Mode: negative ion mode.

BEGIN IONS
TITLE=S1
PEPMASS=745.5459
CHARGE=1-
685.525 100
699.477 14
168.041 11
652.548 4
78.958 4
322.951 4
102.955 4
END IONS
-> sphingomyelin; SM 34:2;O2; C39H77N2O6P; [M+HCOO]-. Sum composition; the individual chains are not resolved. Eluted at 465 s. Collision energy 25.
Peaks:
699.477 C38H70NO8P-•
685.525 C38H74N2O6P- loss of C2H4O2
168.041 C8H8O4-•
78.958 O3P-

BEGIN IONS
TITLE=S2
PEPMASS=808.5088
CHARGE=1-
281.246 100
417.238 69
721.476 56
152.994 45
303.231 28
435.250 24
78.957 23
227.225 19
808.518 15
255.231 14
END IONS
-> phosphatidylserine; PS 18:1_20:4; C44H76NO10P; [M-H]-. Eluted at 486 s. Collision energy 25.
Peaks:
721.476 C41H70O8P- loss of C3H5NO2
417.238 C21H38O6P-
303.231 C20H31O2-
281.246 C18H33O2-
255.231 C16H31O2-
152.994 C3H6O5P-

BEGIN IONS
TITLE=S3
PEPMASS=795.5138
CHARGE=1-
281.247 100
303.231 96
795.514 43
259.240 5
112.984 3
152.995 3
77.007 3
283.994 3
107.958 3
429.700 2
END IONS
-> Level 3: PG 18:1_20:4 | C44H77O10P | [M-H]-. Eluted at 448 s. Collision energy 25.
Peaks:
795.514 precursor
303.231 C20H31O2-
281.247 C18H33O2-
259.240 C19H31-

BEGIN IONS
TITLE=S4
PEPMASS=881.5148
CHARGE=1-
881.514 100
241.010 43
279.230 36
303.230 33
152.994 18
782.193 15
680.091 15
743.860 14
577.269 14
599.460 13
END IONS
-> [M-H]- of PI 18:2_20:4, C47H79O13P (rule-based lipid annotation). Double-bond positions are not determined. Eluted at 426 s. Collision energy 25.
Peaks:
881.514 precursor
599.460 C31H68O8P-
303.230 C20H31O2-
279.230 C18H31O2-
241.010 C6H10O8P-

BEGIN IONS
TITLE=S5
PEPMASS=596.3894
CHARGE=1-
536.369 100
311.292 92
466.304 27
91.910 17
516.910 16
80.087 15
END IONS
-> Lipid: LPC 20:0 (C28H58NO7P, [M+HCOO]-). Eluted at 254 s. Collision energy 25.
Peaks:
536.369 C27H55NO7P- loss of C2H4O2

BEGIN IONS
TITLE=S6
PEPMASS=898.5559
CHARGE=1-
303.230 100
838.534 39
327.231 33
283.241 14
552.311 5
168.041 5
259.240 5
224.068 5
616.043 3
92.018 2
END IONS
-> Lipid: PC 20:4_22:6 (C50H80NO8P, [M+HCOO]-). Eluted at 458 s. Collision energy 25.
Peaks:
838.534 C49H77NO8P- loss of C2H4O2
327.231 C22H31O2-
303.230 C20H31O2-
283.241 C21H31-
224.068 C7H15NO5P-

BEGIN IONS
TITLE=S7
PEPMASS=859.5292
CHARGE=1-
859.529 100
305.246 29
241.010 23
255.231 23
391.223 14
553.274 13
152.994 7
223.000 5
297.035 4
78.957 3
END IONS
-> Level 3: PI 16:0_20:3 | C45H81O13P | [M-H]-. Eluted at 501 s. Collision energy 25.
Peaks:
859.529 precursor
553.274 C25H46O11P-
391.223 C19H36O6P-
305.246 C20H33O2-
297.035 C9H14O9P-
255.231 C16H31O2-
241.010 C6H10O8P-
223.000 C6H8O7P-
152.994 C3H6O5P-

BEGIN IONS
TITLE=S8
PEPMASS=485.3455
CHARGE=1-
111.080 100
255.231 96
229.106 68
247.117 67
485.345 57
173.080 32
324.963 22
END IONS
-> Composition C27H49O7-; not identified further. Class: Glycerolipids. Estimated probability 0.99. Eluted at 320 s. Collision energy 25.
Peaks:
485.345 precursor
255.231 C16H31O2-
247.117 C11H19O6-
229.106 C11H17O5-
173.080 C8H13O4-
111.080 C7H11O-

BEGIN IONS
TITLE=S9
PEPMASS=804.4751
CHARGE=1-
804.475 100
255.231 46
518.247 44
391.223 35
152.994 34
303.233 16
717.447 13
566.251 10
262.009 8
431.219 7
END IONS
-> [M+Na-2H]- of PS 36:4, C42H74NO10P. Another ion of the same compound would help confirm this. Estimated probability 0.93. Eluted at 483 s. Collision energy 25.
Peaks:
804.475 precursor
717.447 C41H66O8P- loss of CH6NNaO2
431.219 C28H31O4-
255.231 C16H31O2-

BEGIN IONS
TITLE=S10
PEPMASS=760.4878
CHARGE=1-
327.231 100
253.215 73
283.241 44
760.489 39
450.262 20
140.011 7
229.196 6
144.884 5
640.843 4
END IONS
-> PE 16:1_22:6, C43H72NO8P, [M-H]-; phosphatidylethanolamine by its class-specific fragments. Eluted at 475 s. Collision energy 25.
Peaks:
760.489 precursor
450.262 C28H36NO4-
327.231 C22H31O2-
283.241 C21H31-
253.215 C16H29O2-
140.011 C2H7NO4P-

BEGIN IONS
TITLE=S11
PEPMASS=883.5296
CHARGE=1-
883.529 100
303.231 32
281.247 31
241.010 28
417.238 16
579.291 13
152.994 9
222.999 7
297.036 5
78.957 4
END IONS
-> Lipid: PI 18:1_20:4 (C47H81O13P, [M-H]-). Eluted at 477 s. Collision energy 25.
Peaks:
883.529 precursor
579.291 C27H48O11P-
417.238 C21H38O6P-
303.231 C20H31O2-
297.036 C9H14O9P-
281.247 C18H33O2-
241.010 C6H10O8P-
222.999 C6H8O7P-
152.994 C3H6O5P-

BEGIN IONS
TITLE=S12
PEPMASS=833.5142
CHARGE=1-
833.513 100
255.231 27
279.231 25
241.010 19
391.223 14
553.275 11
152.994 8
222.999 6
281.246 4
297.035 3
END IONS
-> Lipid: PI 16:0_18:2 (C43H79O13P, [M-H]-). Eluted at 480 s. Collision energy 25.
Peaks:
833.513 precursor
553.275 C25H46O11P-
391.223 C19H36O6P-
297.035 C9H14O9P-
281.246 C18H33O2-
279.231 C18H31O2-
255.231 C16H31O2-
241.010 C6H10O8P-
222.999 C6H8O7P-
152.994 C3H6O5P-

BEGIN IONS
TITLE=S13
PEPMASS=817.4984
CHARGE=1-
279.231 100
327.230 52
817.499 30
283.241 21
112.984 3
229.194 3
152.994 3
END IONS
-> Level 3: PG 18:2_22:6 | C46H75O10P | [M-H]-. Eluted at 381 s. Collision energy 25.
Peaks:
817.499 precursor
327.230 C22H31O2-
283.241 C21H31-
279.231 C18H31O2-

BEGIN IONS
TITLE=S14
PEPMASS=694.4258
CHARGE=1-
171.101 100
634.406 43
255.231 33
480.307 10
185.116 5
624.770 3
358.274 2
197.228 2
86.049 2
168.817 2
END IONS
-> [M+HCOO]- of PC 25:1;O, C33H64NO9P. Estimated probability 0.99. Eluted at 500 s. Collision energy 25.
Peaks:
634.406 C32H61NO9P- loss of C2H4O2
480.307 C23H47NO7P-
255.231 C16H31O2-
185.116 C10H17O3-
171.101 C9H15O3-

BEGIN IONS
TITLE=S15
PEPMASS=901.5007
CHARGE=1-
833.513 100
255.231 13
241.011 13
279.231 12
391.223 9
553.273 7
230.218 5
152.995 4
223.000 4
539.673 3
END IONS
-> [M-H+HCOONa]- of PI 34:2, C43H79O13P. Another ion of the same compound would help confirm this. Estimated probability 0.92. Eluted at 484 s. Collision energy 25.
Peaks:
833.513 C43H78O13P- loss of CHNaO2
279.231 C18H31O2-
255.231 C16H31O2-

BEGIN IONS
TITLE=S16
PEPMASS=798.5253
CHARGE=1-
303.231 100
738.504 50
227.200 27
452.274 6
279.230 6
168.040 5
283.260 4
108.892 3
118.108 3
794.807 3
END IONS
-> Head-group and chain ions give phosphatidylcholine: PC 14:0_20:4, C42H76NO8P, [M+HCOO]-. Eluted at 468 s. Collision energy 25.
Peaks:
738.504 C41H73NO8P- loss of C2H4O2
452.274 C21H43NO7P-
303.231 C20H31O2-
279.230 C18H31O2-
227.200 C14H27O2-

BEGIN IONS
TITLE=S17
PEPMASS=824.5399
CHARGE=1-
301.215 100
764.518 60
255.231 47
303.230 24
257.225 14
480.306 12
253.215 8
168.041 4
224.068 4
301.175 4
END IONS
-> Level 3: PC 16:0_20:5 | C44H78NO8P | [M+HCOO]-. Eluted at 495 s. Collision energy 25.
Peaks:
764.518 C43H75NO8P- loss of C2H4O2
480.306 C23H47NO7P-
303.230 C20H31O2-
301.215 C20H29O2-
257.225 C19H29-
255.231 C16H31O2-
253.215 C16H29O2-
224.068 C7H15NO5P-
168.041 C4H11NO4P-

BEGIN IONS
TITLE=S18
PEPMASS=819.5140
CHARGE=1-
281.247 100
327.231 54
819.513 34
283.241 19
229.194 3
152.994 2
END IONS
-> Lipid: PG 18:1_22:6 (C46H77O10P, [M-H]-). Eluted at 435 s. Collision energy 25.
Peaks:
819.513 precursor
327.231 C22H31O2-
283.241 C21H31-
281.247 C18H33O2-

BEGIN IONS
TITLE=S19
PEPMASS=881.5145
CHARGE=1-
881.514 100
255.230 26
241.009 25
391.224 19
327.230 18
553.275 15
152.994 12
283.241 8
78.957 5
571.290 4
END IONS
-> Lipid: PI 16:0_22:6 (C47H79O13P, [M-H]-). Eluted at 452 s. Collision energy 25.
Peaks:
881.514 precursor
553.275 C25H46O11P-
327.230 C22H31O2-
283.241 C21H31-
255.230 C16H31O2-
241.009 C6H10O8P-
152.994 C3H6O5P-

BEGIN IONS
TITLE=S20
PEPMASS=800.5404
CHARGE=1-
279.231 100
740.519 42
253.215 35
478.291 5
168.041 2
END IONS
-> phosphatidylcholine; PC 16:1_18:2; C42H78NO8P; [M+HCOO]-. Eluted at 490 s. Collision energy 25.
Peaks:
740.519 C41H75NO8P- loss of C2H4O2
478.291 C23H45NO7P-
279.231 C18H31O2-
253.215 C16H29O2-

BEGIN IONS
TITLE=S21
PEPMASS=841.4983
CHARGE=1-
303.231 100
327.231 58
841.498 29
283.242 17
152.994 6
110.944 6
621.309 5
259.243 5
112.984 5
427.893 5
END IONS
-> phosphatidylglycerol (or its isomer BMP); PG 20:4_22:6; C48H75O10P; [M-H]-. Chain lengths come from the fragments; sn-positions and double-bond positions are open. Eluted at 371 s. Collision energy 25.
Peaks:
841.498 precursor
327.231 C22H31O2-
303.231 C20H31O2-
283.242 C21H31-
152.994 C3H6O5P-

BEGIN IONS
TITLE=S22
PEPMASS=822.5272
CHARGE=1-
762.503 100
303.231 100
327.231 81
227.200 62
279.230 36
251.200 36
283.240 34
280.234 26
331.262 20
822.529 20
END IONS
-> Fragments are those of a phosphatidylcholine. Mass fits PC 36:6, C44H76NO8P, as [M+HCOO]-. Only the total of carbons and double bonds is known. Eluted at 448 s. Collision energy 25.
Peaks:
822.529 precursor
762.503 C43H73NO8P- loss of C2H4O2
331.262 C22H35O2-
327.231 C22H31O2-
303.231 C20H31O2-
283.240 C21H31-
279.230 C18H31O2-
251.200 C16H27O2-
227.200 C14H27O2-

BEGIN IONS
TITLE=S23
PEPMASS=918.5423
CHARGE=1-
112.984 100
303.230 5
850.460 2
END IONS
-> Composition C48H82NNaO12P-; not identified further. Another ion of the same compound would help confirm this. Estimated probability 0.92. Eluted at 495 s. Collision energy 25.
Peaks:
303.230 C20H31O2-
112.984 C2H2NaO4-

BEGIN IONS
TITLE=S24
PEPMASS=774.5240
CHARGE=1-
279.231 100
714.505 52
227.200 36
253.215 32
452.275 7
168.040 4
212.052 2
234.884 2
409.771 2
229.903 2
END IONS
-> Level 3: PC 32:2 | C40H76NO8P | [M+HCOO]-. Eluted at 480 s. Collision energy 25.
Peaks:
452.275 C21H43NO7P-
279.231 C18H31O2-
253.215 C16H29O2-
227.200 C14H27O2-

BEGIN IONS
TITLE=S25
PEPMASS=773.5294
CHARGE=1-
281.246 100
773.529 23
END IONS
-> Likely formula C42H79O10P ([M-H]-, ion C42H78O10P-). Class: Glycerophospholipids. Estimated probability 0.93. Eluted at 515 s. Collision energy 25.
Peaks:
773.529 precursor
281.246 C18H33O2-

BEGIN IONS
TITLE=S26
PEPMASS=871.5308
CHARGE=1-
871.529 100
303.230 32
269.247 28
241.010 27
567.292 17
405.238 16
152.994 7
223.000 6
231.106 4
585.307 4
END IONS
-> PI 17:0_20:4, C46H81O13P, [M-H]-; phosphatidylinositol by its class-specific fragments. Double-bond positions are not determined. Eluted at 506 s. Collision energy 25.
Peaks:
871.529 precursor
405.238 C20H38O6P-
303.230 C20H31O2-
269.247 C17H33O2-
241.010 C6H10O8P-
223.000 C6H8O7P-
152.994 C3H6O5P-

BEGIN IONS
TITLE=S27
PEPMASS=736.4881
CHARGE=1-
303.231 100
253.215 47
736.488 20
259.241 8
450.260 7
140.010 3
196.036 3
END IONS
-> phosphatidylethanolamine; PE 16:1_20:4; C41H72NO8P; [M-H]-. Eluted at 497 s. Collision energy 25.
Peaks:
736.488 precursor
450.260 C21H41NO7P-
303.231 C20H31O2-
259.241 C19H31-
253.215 C16H29O2-

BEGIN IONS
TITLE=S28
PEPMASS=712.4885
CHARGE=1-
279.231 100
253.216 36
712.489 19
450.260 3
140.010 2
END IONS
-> Fragments are those of a phosphatidylethanolamine. Mass fits PE 16:1_18:2, C39H72NO8P, as [M-H]-. Eluted at 510 s. Collision energy 25.
Peaks:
712.489 precursor
279.231 C18H31O2-
253.216 C16H29O2-

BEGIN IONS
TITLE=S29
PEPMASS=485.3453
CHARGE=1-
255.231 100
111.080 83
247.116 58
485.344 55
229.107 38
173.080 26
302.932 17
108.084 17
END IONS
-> Composition C27H49O7-; not identified further. Class: Glycerolipids. Estimated probability 0.99. Eluted at 257 s. Collision energy 25.
Peaks:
485.344 precursor
255.231 C16H31O2-
173.080 C8H13O4-
111.080 C7H11O-

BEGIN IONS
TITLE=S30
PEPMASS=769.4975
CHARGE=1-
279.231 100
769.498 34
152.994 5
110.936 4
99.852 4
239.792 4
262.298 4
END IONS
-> Lipid: PG 18:2_18:2 (C42H75O10P, [M-H]-). Eluted at 454 s. Collision energy 25.
Peaks:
769.498 precursor
279.231 C18H31O2-
152.994 C3H6O5P-

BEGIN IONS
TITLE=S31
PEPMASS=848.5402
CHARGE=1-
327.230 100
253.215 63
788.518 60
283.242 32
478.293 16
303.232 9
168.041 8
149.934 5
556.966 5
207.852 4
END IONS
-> phosphatidylcholine; PC 16:1_22:6; C46H78NO8P; [M+HCOO]-. Double-bond positions are not determined. Eluted at 462 s. Collision energy 25.
Peaks:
788.518 C45H75NO8P- loss of C2H4O2
478.293 C30H40NO4-
327.230 C22H31O2-
283.242 C21H31-
253.215 C16H29O2-

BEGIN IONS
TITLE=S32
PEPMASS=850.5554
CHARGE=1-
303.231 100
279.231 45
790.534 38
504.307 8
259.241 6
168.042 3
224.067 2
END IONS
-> phosphatidylcholine; PC 18:2_20:4; C46H80NO8P; [M+HCOO]-. Eluted at 491 s. Collision energy 25.
Peaks:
790.534 C45H77NO8P- loss of C2H4O2
504.307 C25H47NO7P-
303.231 C20H31O2-
279.231 C18H31O2-
259.241 C19H31-

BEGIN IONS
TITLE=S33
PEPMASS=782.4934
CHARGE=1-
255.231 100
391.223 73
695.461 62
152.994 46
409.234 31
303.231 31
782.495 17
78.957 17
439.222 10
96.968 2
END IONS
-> Lipid: PS 16:0_20:4 (C42H74NO10P, [M-H]-). Eluted at 482 s. Collision energy 25.
Peaks:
782.495 precursor
695.461 C39H68O8P- loss of C3H5NO2
439.222 C23H36O6P-
409.234 C19H38O7P-
391.223 C19H36O6P-
303.231 C20H31O2-
255.231 C16H31O2-
152.994 C3H6O5P-

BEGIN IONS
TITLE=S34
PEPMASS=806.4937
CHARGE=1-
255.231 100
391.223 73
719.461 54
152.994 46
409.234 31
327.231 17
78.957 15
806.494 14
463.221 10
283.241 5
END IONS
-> Head-group and chain ions give phosphatidylserine: PS 16:0_22:6, C44H74NO10P, [M-H]-. Eluted at 464 s. Collision energy 25.
Peaks:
806.494 precursor
719.461 C41H68O8P- loss of C3H5NO2
463.221 C25H36O6P-
409.234 C19H38O7P-
391.223 C19H36O6P-
327.231 C22H31O2-
283.241 C21H31-
255.231 C16H31O2-
152.994 C3H6O5P-

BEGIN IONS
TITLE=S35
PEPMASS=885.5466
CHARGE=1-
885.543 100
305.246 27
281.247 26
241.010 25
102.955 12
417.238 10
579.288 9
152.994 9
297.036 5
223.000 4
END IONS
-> Lipid: PI 18:1_20:3 (C47H83O13P, [M-H]-). Eluted at 505 s. Collision energy 25.
Peaks:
885.543 precursor
579.288 C27H48O11P-
417.238 C21H38O6P-
305.246 C20H33O2-
297.036 C9H14O9P-
281.247 C18H33O2-
241.010 C6H10O8P-
223.000 C6H8O7P-
152.994 C3H6O5P-

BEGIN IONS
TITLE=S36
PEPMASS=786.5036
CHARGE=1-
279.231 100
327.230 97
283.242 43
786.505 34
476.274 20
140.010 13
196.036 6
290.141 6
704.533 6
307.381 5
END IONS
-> Fragments are those of a phosphatidylethanolamine. Mass fits PE 18:2_22:6, C45H74NO8P, as [M-H]-. Eluted at 490 s. Collision energy 25.
Peaks:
786.505 precursor
476.274 C23H43NO7P-
327.230 C22H31O2-
283.242 C21H31-
279.231 C18H31O2-
196.036 C5H11NO5P-
140.010 C2H7NO4P-

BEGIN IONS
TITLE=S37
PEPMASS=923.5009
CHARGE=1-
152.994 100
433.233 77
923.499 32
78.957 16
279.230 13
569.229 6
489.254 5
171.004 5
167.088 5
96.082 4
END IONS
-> [M-H]- of C45H82O15P2: DLCL 36:4, CCCCCC=CC=CCCCCCCCCC(=O)OCC(O)COP(=O)(O)OCC(O)COP(=O)(O)OCC(O)COC(=O)CCCCCCCCC=CC=CCCCCC, or an isomer much like it. Class: Glycerophospholipids. Estimated probability 0.98. Eluted at 318 s. Collision energy 25.
Candidates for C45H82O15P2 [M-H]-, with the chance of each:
41% DLCL 36:4, CCCCCC=CC=CCCCCCCCCC(=O)OCC(O)COP(=O)(O)OCC(O)COP(=O)(O)OCC(O)COC(=O)CCCCCCCCC=CC=CCCCCC
59% none of these
Peaks:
923.499 precursor
433.233 C21H38O7P-
279.230 C18H31O2-
152.994 C3H6O5P-

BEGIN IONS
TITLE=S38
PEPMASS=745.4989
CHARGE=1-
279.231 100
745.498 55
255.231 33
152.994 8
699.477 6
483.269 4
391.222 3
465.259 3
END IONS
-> [M-H]- of PG 16:0_18:2, C40H75O10P (rule-based lipid annotation). Eluted at 501 s. Collision energy 25.
Peaks:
745.498 precursor
279.231 C18H31O2-
255.231 C16H31O2-
152.994 C3H6O5P-

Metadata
Source: Mus musculus
Acquired on: Thermo Q Exactive Plus Orbitrap
This injection: time: 16 weeks; genotype: LBP overexpression knock-in (LBP KI/KI); treatment: high-fat diet; material: liver; method: negative mode, reversed phase C18; chromatography: Reversed phase; ACQUITY UPLC CSH C18 (100 x 2.1mm,1.7um)
Data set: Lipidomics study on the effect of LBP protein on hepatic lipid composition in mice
